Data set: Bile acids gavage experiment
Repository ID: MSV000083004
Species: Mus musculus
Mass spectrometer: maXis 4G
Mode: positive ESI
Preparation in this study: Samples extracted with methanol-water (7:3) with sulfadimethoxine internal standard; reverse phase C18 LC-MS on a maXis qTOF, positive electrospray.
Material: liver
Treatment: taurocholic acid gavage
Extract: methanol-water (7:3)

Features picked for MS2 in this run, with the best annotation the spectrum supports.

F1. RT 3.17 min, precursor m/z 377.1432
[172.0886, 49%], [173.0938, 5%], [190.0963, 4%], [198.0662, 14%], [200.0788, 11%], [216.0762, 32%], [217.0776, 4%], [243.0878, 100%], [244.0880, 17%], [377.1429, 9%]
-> Tentative: Riboflavin (C17H20N4O6, [M+H]+), Cc1cc2nc3c(=O)[nH]c(=O)nc-3n(CC(O)C(O)C(O)CO)c2cc1C, or a close isomer.
Assigned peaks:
172.0886: C12H12O+•
198.0662: C11H8N3O+
200.0788: C8H12N2O4+•
216.0762: C11H10N3O2+
244.0880: C16H10N3+
377.1429: C17H21N4O6+ precursor

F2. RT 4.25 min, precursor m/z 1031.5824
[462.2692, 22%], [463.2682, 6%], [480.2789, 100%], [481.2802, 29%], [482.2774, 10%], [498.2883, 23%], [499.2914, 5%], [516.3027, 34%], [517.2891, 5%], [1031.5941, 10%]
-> The ion is C52H91N2O14S2+. Class: Steroids and steroid derivatives. Estimated probability 1.00.
Possible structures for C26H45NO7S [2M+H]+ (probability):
0.30 taurohyocholic acid, CC(CCC(=O)NCCS(=O)(=O)O)C1CCC2C3C(O)C(O)C4CC(O)CCC4(C)C3CCC12C
0.70 other

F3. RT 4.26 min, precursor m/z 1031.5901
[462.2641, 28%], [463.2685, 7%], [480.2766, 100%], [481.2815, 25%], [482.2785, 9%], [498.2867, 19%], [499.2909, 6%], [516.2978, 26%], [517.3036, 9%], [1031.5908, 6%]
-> The ion is C52H91N2O14S2+. Class: Steroids and steroid derivatives. Estimated probability 1.00.
Possible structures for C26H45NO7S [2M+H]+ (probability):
0.30 taurohyocholic acid, CC(CCC(=O)NCCS(=O)(=O)O)C1CCC2C3C(O)C(O)C4CC(O)CCC4(C)C3CCC12C
0.70 other
Assigned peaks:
462.2641: C29H36NO4+
1031.5908: C52H91N2O14S2+ precursor

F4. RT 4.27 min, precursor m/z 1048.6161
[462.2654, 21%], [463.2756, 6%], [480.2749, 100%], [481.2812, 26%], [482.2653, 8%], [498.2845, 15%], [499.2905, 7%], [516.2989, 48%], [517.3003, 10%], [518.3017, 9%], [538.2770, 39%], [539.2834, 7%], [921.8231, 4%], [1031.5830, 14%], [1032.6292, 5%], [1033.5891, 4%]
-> The ion is C52H94N3O14S2+. This ion alone may not settle the call. Estimated probability 0.97.

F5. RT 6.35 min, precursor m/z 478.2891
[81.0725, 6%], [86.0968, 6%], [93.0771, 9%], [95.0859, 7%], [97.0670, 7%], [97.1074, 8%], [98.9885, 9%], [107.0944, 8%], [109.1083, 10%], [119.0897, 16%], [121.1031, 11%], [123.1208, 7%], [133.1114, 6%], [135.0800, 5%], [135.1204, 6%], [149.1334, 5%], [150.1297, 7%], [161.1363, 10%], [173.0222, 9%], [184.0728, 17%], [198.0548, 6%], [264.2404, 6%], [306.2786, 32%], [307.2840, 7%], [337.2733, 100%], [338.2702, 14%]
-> The ion is C23H45NO7P+. Class: Glycerophospholipids. Estimated probability 1.00.
Assigned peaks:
86.0968: C5H12N+
95.0859: C7H11+
135.0800: C9H11O+
149.1334: C11H17+
173.0222: C3H10O6P+
184.0728: C5H15NO4P+
198.0548: C12H8NO2+
306.2786: C20H36NO+
337.2733: C21H37O3+
338.2702: C20H36NO3+

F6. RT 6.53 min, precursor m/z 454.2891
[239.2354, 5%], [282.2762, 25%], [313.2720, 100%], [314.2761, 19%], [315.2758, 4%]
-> LPE 16:0, C21H44NO7P, [M+H]+; lysophosphatidylethanolamine by its class-specific fragments. Branching and the place of the chain on the backbone are not determined.

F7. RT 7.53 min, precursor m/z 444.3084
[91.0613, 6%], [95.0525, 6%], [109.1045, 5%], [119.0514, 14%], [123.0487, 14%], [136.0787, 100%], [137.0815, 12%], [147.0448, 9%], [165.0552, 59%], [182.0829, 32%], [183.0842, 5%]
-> Lipid FA 18:2 amide of tyrosine (C27H41NO4, [M+H]+), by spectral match.
Assigned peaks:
147.0448: C9H7O2+
165.0552: C9H9O3+

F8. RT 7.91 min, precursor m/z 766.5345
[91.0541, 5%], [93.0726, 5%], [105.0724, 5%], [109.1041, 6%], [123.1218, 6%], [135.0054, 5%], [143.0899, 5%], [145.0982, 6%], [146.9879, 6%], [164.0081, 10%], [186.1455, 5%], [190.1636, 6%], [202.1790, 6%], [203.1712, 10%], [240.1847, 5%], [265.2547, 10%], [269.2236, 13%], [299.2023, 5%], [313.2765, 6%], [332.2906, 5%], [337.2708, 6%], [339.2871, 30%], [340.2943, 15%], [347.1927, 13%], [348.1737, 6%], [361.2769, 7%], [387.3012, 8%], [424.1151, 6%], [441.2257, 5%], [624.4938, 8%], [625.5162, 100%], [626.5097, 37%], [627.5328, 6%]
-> [M+H]+ of PE 38:5, C43H76NO8P (rule-based lipid annotation).
Assigned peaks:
91.0541: C7H7+
299.2023: C20H27O2+
387.3012: C22H44O3P+
627.5328: C41H71O4+

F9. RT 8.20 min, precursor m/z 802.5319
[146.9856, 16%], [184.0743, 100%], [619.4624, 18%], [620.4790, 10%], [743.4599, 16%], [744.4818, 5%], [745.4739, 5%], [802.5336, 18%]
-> The ion is C44H78NNaO8P+. Estimated probability 0.94.
Assigned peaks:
743.4599: C41H69NaO8P+ (loss of C3H9N)
802.5336: C44H78NNaO8P+ precursor

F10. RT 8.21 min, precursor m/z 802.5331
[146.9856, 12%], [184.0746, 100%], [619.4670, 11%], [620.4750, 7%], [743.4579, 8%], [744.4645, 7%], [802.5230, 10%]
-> The ion is C44H78NNaO8P+. Class: Glycerophospholipids. Estimated probability 0.94.

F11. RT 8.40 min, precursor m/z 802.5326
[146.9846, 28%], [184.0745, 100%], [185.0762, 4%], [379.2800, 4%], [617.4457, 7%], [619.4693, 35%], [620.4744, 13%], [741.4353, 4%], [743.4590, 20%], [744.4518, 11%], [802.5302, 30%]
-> The ion is C44H78NNaO8P+. Class: Glycerophospholipids. Estimated probability 0.94.
Assigned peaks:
146.9846: C4H4O4P+
802.5302: C44H78NNaO8P+ precursor

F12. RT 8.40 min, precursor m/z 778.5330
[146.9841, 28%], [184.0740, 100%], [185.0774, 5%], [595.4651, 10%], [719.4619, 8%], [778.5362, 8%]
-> Lipid PC 36:6 (C44H76NO8P, [M+H]+); chains and positions are not fixed. Estimated probability 0.98.
Assigned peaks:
146.9841: C4H4O4P+
184.0740: C5H15NO4P+
778.5362: C44H77NO8P+ precursor
